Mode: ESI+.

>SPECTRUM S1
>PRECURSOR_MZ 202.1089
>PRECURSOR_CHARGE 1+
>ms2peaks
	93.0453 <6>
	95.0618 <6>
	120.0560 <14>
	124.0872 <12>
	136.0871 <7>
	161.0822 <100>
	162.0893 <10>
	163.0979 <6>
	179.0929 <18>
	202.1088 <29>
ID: The ion is C10H12N5+. Another ion of the same compound would help confirm this. Confidence 0.95. Elutes at 6.4 min.
Peak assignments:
  202.1088: C10H12N5+ precursor
  163.0979: C8H11N4+ (loss of C2HN)
  161.0822: C8H9N4+ (loss of C2H3N)
  136.0871: C7H10N3+ (loss of C3H2N2)
  124.0872: C6H10N3+ (loss of C4H2N2)
  120.0560: C6H6N3+ (loss of C4H6N2)
  93.0453: C5H5N2+ (loss of C5H7N3)

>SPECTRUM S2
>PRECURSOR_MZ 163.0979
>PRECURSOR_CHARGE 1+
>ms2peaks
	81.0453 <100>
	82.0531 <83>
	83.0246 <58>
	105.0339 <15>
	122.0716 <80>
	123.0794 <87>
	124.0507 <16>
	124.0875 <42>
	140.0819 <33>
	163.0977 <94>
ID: The ion is C8H11N4+. Confidence 1.00. Elutes at 6.5 min.
Peak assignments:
  163.0977: C8H11N4+ precursor
  124.0875: C6H10N3+ (loss of C2HN)
  123.0794: C6H9N3+•
  122.0716: C6H8N3+ (loss of C2H3N)
  81.0453: C4H5N2+ (loss of C4H6N2)

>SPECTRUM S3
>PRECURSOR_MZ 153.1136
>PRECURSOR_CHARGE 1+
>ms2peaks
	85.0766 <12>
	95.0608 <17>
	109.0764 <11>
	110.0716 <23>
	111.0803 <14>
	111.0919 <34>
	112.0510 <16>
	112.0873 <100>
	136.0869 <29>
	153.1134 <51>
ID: The ion is C7H13N4+. Confidence 1.00. Elutes at 6.3 min.
Peak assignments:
  153.1134: C7H13N4+ precursor
  136.0869: C7H10N3+ (loss of NH3)
  112.0873: C5H10N3+ (loss of C2H3N)
  111.0919: C6H11N2+ (loss of CH2N2)
  110.0716: C5H8N3+ (loss of C2H5N)
  109.0764: C6H9N2+ (loss of CH4N2)
  95.0608: C5H7N2+ (loss of C2H6N2)
  85.0766: C4H9N2+ (loss of C3H4N2)

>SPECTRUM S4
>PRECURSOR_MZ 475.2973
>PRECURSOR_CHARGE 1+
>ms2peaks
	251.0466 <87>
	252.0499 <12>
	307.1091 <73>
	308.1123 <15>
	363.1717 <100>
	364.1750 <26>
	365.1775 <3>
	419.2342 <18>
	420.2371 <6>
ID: C28H44O4P+; most likely C28H43O4P as [M+H]+. No structure assigned. Likely class: Organic phosphoric acids and derivatives. Confidence 0.90. Elutes at 6.5 min.
Peak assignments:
  419.2342: C24H36O4P+ (loss of C4H8)
  363.1717: C20H28O4P+ (loss of C8H16)
  307.1091: C16H20O4P+ (loss of C12H24)
  251.0466: C12H12O4P+
Possible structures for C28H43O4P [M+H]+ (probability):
  bis(2,4-ditert-butylphenyl) hydrogen phosphate, CC(C)(C)c1ccc(OP(=O)(O)Oc2ccc(C(C)(C)C)cc2C(C)(C)C)c(C(C)(C)C)c1, p=0.30
  bis(2,6-ditert-butylphenyl) hydrogen phosphate, CC(C)(C)c1cccc(C(C)(C)C)c1OP(=O)(O)Oc1c(C(C)(C)C)cccc1C(C)(C)C, p=0.07
  CC(C)(C)CC(C)(C)c1ccc(OP(=O)(O)Oc2ccc(C(C)(C)CC(C)(C)C)cc2)cc1, p=0.04
  bis(3,5-ditert-butylphenyl) hydrogen phosphate, CC(C)(C)c1cc(OP(=O)(O)Oc2cc(C(C)(C)C)cc(C(C)(C)C)c2)cc(C(C)(C)C)c1, p=0.03
  none of these, p=0.56

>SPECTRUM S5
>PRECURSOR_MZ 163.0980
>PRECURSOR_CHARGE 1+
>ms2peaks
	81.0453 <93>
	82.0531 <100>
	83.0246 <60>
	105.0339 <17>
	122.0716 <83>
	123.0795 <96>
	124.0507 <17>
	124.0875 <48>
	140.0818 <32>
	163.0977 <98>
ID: The ion is C8H11N4+. Confidence 1.00. Elutes at 6.3 min.
Peak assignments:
  163.0977: C8H11N4+ precursor
  124.0875: C6H10N3+ (loss of C2HN)
  123.0795: C6H9N3+•
  122.0716: C6H8N3+ (loss of C2H3N)
  81.0453: C4H5N2+ (loss of C4H6N2)

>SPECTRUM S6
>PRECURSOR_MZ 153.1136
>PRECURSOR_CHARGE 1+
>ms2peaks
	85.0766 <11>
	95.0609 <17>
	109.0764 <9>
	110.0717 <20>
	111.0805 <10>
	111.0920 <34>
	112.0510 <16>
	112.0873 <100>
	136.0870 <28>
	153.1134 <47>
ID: The ion is C7H13N4+. Confidence 1.00. Elutes at 6.6 min.
Peak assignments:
  153.1134: C7H13N4+ precursor
  136.0870: C7H10N3+ (loss of NH3)
  112.0873: C5H10N3+ (loss of C2H3N)
  111.0920: C6H11N2+ (loss of CH2N2)
  110.0717: C5H8N3+ (loss of C2H5N)
  109.0764: C6H9N2+ (loss of CH4N2)
  95.0609: C5H7N2+ (loss of C2H6N2)
  85.0766: C4H9N2+ (loss of C3H4N2)

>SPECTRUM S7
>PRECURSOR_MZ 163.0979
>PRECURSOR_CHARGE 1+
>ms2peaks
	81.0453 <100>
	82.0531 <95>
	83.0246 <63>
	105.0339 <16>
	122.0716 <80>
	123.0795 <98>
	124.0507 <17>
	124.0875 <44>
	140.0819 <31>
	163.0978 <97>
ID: The ion is C8H11N4+. Confidence 1.00. Elutes at 6.6 min.
Peak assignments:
  163.0978: C8H11N4+ precursor
  124.0875: C6H10N3+ (loss of C2HN)
  123.0795: C6H9N3+•
  122.0716: C6H8N3+ (loss of C2H3N)
  81.0453: C4H5N2+ (loss of C4H6N2)

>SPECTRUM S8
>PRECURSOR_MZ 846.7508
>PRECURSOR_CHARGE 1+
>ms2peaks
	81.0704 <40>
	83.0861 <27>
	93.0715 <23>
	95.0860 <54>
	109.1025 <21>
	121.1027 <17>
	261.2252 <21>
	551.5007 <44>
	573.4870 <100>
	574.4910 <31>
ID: triacylglycerol; TG 50:3; C53H96O6; [M+NH4]+. Elutes at 6.5 min.
Peak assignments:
  573.4870: C37H65O4+
  109.1025: C8H13+
  95.0860: C7H11+
  83.0861: C6H11+
  81.0704: C6H9+

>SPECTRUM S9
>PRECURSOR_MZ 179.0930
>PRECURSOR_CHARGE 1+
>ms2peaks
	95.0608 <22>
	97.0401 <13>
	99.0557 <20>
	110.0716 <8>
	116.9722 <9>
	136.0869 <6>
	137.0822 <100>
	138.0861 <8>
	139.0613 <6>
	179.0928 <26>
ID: The ion is C8H11N4O+. Confidence 0.96. Elutes at 6.3 min.
Peak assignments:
  179.0928: C8H11N4O+ precursor
  139.0613: C5H7N4O+ (loss of C3H4)
  137.0822: C6H9N4+ (loss of C2H2O)
  136.0869: C7H10N3+ (loss of HNCO)
  110.0716: C5H8N3+ (loss of C3H3NO)
  99.0557: C4H7N2O+ (loss of C4H4N2)
  97.0401: C4H5N2O+ (loss of C4H6N2)
  95.0608: C5H7N2+ (loss of C3H4N2O)

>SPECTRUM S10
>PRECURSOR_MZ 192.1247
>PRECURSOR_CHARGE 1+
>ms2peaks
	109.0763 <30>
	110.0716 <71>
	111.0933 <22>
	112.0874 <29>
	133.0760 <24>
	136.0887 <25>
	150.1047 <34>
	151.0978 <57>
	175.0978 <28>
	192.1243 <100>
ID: The ion is C9H14N5+. Confidence 0.96. Elutes at 6.3 min.
Peak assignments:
  192.1243: C9H14N5+ precursor
  175.0978: C9H11N4+ (loss of NH3)
  151.0978: C7H11N4+ (loss of C2H3N)
  133.0760: C8H9N2+ (loss of CH5N3)
  112.0874: C5H10N3+ (loss of C4H4N2)
  110.0716: C5H8N3+ (loss of C4H6N2)
  109.0763: C6H9N2+ (loss of C3H5N3)

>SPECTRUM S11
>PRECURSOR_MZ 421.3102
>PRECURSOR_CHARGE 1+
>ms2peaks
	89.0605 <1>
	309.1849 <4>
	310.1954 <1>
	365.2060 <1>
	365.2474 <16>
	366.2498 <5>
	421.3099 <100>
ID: Not annotated. Elutes at 6.6 min.

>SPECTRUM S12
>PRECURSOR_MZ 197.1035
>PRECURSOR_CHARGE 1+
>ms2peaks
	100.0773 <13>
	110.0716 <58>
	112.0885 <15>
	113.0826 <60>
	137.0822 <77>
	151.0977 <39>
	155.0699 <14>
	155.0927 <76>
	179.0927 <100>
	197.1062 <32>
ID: C8H13N4O2+; most likely C8H12N4O2 as [M+H]+. No structure assigned. Confidence 0.87. Elutes at 6.3 min.
Peak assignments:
  197.1062: C8H13N4O2+ precursor
  179.0927: C8H11N4O+ (loss of H2O)
  155.0927: C6H11N4O+ (loss of C2H2O)
  155.0699: C6H9N3O2+•
  151.0977: C7H11N4+ (loss of CH2O2)
  137.0822: C6H9N4+ (loss of C2H4O2)
  113.0826: C4H9N4+ (loss of C4H4O2)
  110.0716: C5H8N3+ (loss of C3H5NO2)

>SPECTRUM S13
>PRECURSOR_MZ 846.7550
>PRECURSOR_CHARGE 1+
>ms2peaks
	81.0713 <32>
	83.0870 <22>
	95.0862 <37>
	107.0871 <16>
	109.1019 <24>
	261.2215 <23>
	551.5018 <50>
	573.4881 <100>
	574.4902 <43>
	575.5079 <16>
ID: triacylglycerol; TG 50:3; C53H96O6; [M+NH4]+. Elutes at 6.6 min.
Peak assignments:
  575.5079: C37H67O4+
  573.4881: C37H65O4+
  261.2215: C18H29O+
  109.1019: C8H13+
  95.0862: C7H11+

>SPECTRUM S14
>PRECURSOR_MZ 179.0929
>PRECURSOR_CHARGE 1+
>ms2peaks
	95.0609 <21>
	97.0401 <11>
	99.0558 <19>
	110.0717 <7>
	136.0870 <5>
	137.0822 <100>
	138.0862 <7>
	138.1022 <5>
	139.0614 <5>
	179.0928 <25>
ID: The ion is C8H11N4O+. Confidence 0.96. Elutes at 6.6 min.
Peak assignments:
  179.0928: C8H11N4O+ precursor
  139.0614: C5H7N4O+ (loss of C3H4)
  137.0822: C6H9N4+ (loss of C2H2O)
  136.0870: C7H10N3+ (loss of HNCO)
  110.0717: C5H8N3+ (loss of C3H3NO)
  99.0558: C4H7N2O+ (loss of C4H4N2)
  97.0401: C4H5N2O+ (loss of C4H6N2)
  95.0609: C5H7N2+ (loss of C3H4N2O)

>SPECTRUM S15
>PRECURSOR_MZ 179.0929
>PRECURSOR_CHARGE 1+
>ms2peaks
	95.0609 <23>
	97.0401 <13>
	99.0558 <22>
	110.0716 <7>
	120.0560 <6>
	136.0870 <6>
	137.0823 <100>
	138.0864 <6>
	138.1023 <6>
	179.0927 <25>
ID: The ion is C8H11N4O+. Confidence 0.96. Elutes at 6.7 min.
Peak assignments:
  179.0927: C8H11N4O+ precursor
  137.0823: C6H9N4+ (loss of C2H2O)
  136.0870: C7H10N3+ (loss of HNCO)
  120.0560: C6H6N3+ (loss of C2H5NO)
  110.0716: C5H8N3+ (loss of C3H3NO)
  99.0558: C4H7N2O+ (loss of C4H4N2)
  97.0401: C4H5N2O+ (loss of C4H6N2)
  95.0609: C5H7N2+ (loss of C3H4N2O)

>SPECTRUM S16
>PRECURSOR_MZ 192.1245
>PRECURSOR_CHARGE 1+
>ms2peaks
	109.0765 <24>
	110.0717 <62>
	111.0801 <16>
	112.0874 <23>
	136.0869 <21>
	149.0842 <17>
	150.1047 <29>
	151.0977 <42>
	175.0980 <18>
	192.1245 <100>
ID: The ion is C9H14N5+. Confidence 0.96. Elutes at 6.5 min.
Peak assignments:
  192.1245: C9H14N5+ precursor
  175.0980: C9H11N4+ (loss of NH3)
  151.0977: C7H11N4+ (loss of C2H3N)
  136.0869: C7H10N3+ (loss of C2H4N2)
  112.0874: C5H10N3+ (loss of C4H4N2)
  110.0717: C5H8N3+ (loss of C4H6N2)
  109.0765: C6H9N2+ (loss of C3H5N3)

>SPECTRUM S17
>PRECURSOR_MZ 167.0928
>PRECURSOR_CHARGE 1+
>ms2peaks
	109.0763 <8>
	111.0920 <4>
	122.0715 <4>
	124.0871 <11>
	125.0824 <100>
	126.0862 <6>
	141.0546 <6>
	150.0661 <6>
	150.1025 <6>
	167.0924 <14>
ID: The ion is C7H11N4O+. Likely class: Organonitrogen compounds. Confidence 0.98. Elutes at 6.3 min.
Peak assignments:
  167.0924: C7H11N4O+ precursor
  150.0661: C7H8N3O+ (loss of NH3)
  125.0824: C5H9N4+ (loss of C2H2O)
  124.0871: C6H10N3+ (loss of HNCO)
  122.0715: C6H8N3+ (loss of CH3NO)
  111.0920: C6H11N2+ (loss of CN2O)
  109.0763: C6H9N2+ (loss of CH2N2O)

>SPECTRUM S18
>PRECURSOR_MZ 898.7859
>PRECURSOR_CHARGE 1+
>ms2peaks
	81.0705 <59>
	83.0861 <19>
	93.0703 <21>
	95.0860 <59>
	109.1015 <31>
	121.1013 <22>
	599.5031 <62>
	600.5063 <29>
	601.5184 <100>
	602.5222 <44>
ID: Lipid: TG 54:5 (C57H100O6, [M+NH4]+). Elutes at 6.5 min.
Peak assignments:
  601.5184: C39H69O4+
  599.5031: C39H67O4+
  121.1013: C9H13+
  109.1015: C8H13+
  95.0860: C7H11+
  93.0703: C7H9+
  83.0861: C6H11+
  81.0705: C6H9+

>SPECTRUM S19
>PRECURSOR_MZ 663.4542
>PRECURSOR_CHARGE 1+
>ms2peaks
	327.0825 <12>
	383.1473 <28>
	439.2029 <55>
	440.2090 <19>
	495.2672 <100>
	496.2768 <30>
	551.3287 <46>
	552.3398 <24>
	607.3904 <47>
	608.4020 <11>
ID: Level 2: Tris(2,4-di-tert-butylphenyl)phosphate | C42H63O4P | [M+H]+ | CC(C)(C)c1ccc(OP(=O)(Oc2ccc(C(C)(C)C)cc2C(C)(C)C)Oc2ccc(C(C)(C)C)cc2C(C)(C)C)c(C(C)(C)C)c1. Elutes at 6.3 min.
Peak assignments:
  607.3904: C38H56O4P+ (loss of C4H8)
  551.3287: C34H48O4P+ (loss of C8H16)
  495.2672: C30H40O4P+ (loss of C12H24)
  439.2029: C26H32O4P+

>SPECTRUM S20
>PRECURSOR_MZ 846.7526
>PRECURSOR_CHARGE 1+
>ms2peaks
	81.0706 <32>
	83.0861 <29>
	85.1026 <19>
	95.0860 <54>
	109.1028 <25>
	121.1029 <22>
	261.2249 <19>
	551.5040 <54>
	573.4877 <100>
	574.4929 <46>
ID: Lipid: TG 50:3 (C53H96O6, [M+NH4]+). Only the total of carbons and double bonds is known. Elutes at 6.4 min.
Peak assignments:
  573.4877: C37H65O4+
  551.5040: C35H67O4+
  95.0860: C7H11+
  83.0861: C6H11+
  81.0706: C6H9+

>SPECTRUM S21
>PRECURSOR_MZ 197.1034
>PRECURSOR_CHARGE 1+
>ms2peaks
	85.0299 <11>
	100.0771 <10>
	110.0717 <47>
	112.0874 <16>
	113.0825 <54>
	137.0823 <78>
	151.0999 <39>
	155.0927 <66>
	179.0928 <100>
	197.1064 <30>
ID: C8H13N4O2+; most likely C8H12N4O2 as [M+H]+. No structure assigned. Confidence 0.86. Elutes at 6.6 min.
Peak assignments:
  179.0928: C8H11N4O+ (loss of H2O)
  155.0927: C6H11N4O+ (loss of C2H2O)
  137.0823: C6H9N4+ (loss of C2H4O2)
  113.0825: C4H9N4+ (loss of C4H4O2)
  112.0874: C5H10N3+ (loss of C3H3NO2)
  110.0717: C5H8N3+ (loss of C3H5NO2)

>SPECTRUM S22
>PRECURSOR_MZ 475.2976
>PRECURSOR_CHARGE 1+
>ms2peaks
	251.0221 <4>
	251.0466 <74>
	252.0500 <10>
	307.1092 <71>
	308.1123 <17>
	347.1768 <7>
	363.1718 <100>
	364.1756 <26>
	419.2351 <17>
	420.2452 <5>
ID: C28H44O4P+; most likely C28H43O4P as [M+H]+. No structure assigned. Likely class: Organic phosphoric acids and derivatives. Confidence 0.90. Elutes at 6.7 min.
Peak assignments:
  419.2351: C24H36O4P+ (loss of C4H8)
  363.1718: C20H28O4P+ (loss of C8H16)
  347.1768: C20H28O3P+ (loss of C8H16O)
  307.1092: C16H20O4P+ (loss of C12H24)
  251.0466: C12H12O4P+
Possible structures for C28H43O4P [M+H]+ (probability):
  bis(2,4-ditert-butylphenyl) hydrogen phosphate, CC(C)(C)c1ccc(OP(=O)(O)Oc2ccc(C(C)(C)C)cc2C(C)(C)C)c(C(C)(C)C)c1, p=0.30
  bis(2,6-ditert-butylphenyl) hydrogen phosphate, CC(C)(C)c1cccc(C(C)(C)C)c1OP(=O)(O)Oc1c(C(C)(C)C)cccc1C(C)(C)C, p=0.07
  CC(C)(C)CC(C)(C)c1ccc(OP(=O)(O)Oc2ccc(C(C)(C)CC(C)(C)C)cc2)cc1, p=0.04
  bis(3,5-ditert-butylphenyl) hydrogen phosphate, CC(C)(C)c1cc(OP(=O)(O)Oc2cc(C(C)(C)C)cc(C(C)(C)C)c2)cc(C(C)(C)C)c1, p=0.03
  none of these, p=0.56

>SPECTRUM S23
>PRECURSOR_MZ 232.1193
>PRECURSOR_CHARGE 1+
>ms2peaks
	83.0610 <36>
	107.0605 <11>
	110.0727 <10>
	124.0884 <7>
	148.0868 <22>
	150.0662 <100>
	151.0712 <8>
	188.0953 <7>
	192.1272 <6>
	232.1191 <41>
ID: The ion is C11H14N5O+. Another ion of the same compound would help confirm this. Confidence 0.90. Elutes at 6.3 min.
Peak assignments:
  232.1191: C11H14N5O+ precursor
  150.0662: C7H8N3O+ (loss of C4H6N2)
  148.0868: C8H10N3+ (loss of C3H4N2O)
  107.0605: C6H7N2+ (loss of C5H7N3O)
  83.0610: C4H7N2+ (loss of C7H7N3O)

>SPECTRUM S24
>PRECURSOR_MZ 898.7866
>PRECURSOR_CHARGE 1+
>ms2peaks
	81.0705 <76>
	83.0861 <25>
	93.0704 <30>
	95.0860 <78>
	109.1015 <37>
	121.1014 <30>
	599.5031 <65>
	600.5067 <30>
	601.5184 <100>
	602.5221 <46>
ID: [M+NH4]+ of TG 54:5, C57H100O6 (rule-based lipid annotation). Elutes at 6.6 min.
Peak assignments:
  601.5184: C39H69O4+
  599.5031: C39H67O4+
  121.1014: C9H13+
  109.1015: C8H13+
  95.0860: C7H11+
  93.0704: C7H9+
  83.0861: C6H11+
  81.0705: C6H9+

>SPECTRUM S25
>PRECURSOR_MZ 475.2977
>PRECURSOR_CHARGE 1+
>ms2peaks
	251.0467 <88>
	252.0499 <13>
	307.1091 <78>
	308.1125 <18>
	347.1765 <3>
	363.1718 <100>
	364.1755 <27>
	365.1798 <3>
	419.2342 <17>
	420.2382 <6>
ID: C28H44O4P+; most likely C28H43O4P as [M+H]+. No structure assigned. Confidence 0.90. Elutes at 6.6 min.
Peak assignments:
  419.2342: C24H36O4P+ (loss of C4H8)
  363.1718: C20H28O4P+ (loss of C8H16)
  307.1091: C16H20O4P+ (loss of C12H24)
  251.0467: C12H12O4P+
Possible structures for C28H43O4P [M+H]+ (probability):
  bis(2,4-ditert-butylphenyl) hydrogen phosphate, CC(C)(C)c1ccc(OP(=O)(O)Oc2ccc(C(C)(C)C)cc2C(C)(C)C)c(C(C)(C)C)c1, p=0.30
  bis(2,6-ditert-butylphenyl) hydrogen phosphate, CC(C)(C)c1cccc(C(C)(C)C)c1OP(=O)(O)Oc1c(C(C)(C)C)cccc1C(C)(C)C, p=0.07
  CC(C)(C)CC(C)(C)c1ccc(OP(=O)(O)Oc2ccc(C(C)(C)CC(C)(C)C)cc2)cc1, p=0.04
  bis(3,5-ditert-butylphenyl) hydrogen phosphate, CC(C)(C)c1cc(OP(=O)(O)Oc2cc(C(C)(C)C)cc(C(C)(C)C)c2)cc(C(C)(C)C)c1, p=0.03
  none of these, p=0.56

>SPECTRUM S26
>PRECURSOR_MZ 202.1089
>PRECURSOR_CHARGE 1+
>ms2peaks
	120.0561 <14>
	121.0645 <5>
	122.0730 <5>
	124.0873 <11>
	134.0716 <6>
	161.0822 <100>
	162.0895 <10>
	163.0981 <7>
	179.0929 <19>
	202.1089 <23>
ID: The ion is C10H12N5+. Another ion of the same compound would help confirm this. Confidence 0.94. Elutes at 6.6 min.
Peak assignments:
  202.1089: C10H12N5+ precursor
  163.0981: C8H11N4+ (loss of C2HN)
  161.0822: C8H9N4+ (loss of C2H3N)
  134.0716: C7H8N3+ (loss of C3H4N2)
  124.0873: C6H10N3+ (loss of C4H2N2)
  120.0561: C6H6N3+ (loss of C4H6N2)

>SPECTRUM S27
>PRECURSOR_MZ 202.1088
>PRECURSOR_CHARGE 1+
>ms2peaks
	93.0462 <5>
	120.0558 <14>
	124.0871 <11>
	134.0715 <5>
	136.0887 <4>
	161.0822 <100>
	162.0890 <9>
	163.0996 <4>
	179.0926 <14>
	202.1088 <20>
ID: The ion is C10H12N5+. Another ion of the same compound would help confirm this. Confidence 0.94. Elutes at 6.5 min.
Peak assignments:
  202.1088: C10H12N5+ precursor
  161.0822: C8H9N4+ (loss of C2H3N)
  134.0715: C7H8N3+ (loss of C3H4N2)
  124.0871: C6H10N3+ (loss of C4H2N2)
  120.0558: C6H6N3+ (loss of C4H6N2)

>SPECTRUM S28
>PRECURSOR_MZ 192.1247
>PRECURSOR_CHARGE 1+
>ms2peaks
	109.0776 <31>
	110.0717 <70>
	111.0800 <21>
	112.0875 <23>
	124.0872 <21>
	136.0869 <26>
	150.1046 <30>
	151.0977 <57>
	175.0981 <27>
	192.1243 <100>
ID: The ion is C9H14N5+. Confidence 0.96. Elutes at 6.6 min.
Peak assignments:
  192.1243: C9H14N5+ precursor
  175.0981: C9H11N4+ (loss of NH3)
  151.0977: C7H11N4+ (loss of C2H3N)
  136.0869: C7H10N3+ (loss of C2H4N2)
  124.0872: C6H10N3+ (loss of C3H4N2)
  112.0875: C5H10N3+ (loss of C4H4N2)
  110.0717: C5H8N3+ (loss of C4H6N2)

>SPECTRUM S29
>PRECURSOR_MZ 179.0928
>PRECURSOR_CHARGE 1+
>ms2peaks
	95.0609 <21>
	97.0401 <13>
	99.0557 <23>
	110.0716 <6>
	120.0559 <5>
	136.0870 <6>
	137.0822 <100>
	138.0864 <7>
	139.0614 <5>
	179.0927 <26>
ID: The ion is C8H11N4O+. Confidence 0.96. Elutes at 6.5 min.
Peak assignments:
  179.0927: C8H11N4O+ precursor
  139.0614: C5H7N4O+ (loss of C3H4)
  137.0822: C6H9N4+ (loss of C2H2O)
  136.0870: C7H10N3+ (loss of HNCO)
  120.0559: C6H6N3+ (loss of C2H5NO)
  110.0716: C5H8N3+ (loss of C3H3NO)
  99.0557: C4H7N2O+ (loss of C4H4N2)
  97.0401: C4H5N2O+ (loss of C4H6N2)
  95.0609: C5H7N2+ (loss of C3H4N2O)

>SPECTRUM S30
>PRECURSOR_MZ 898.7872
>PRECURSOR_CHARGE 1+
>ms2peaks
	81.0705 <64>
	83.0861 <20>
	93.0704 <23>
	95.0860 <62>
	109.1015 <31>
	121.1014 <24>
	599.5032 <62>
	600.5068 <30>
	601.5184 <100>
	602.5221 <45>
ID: triacylglycerol; TG 54:5; C57H100O6; [M+NH4]+. Elutes at 6.3 min.
Peak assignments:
  601.5184: C39H69O4+
  599.5032: C39H67O4+
  121.1014: C9H13+
  109.1015: C8H13+
  95.0860: C7H11+
  93.0704: C7H9+
  83.0861: C6H11+
  81.0705: C6H9+

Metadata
Listed for the study as a whole: Homo sapiens, environmental samples
Mass spectrometer: Orbitrap (Q-Exactive)
Study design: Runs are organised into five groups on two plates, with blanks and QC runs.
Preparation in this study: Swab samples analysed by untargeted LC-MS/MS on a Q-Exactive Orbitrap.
This injection: material: swab
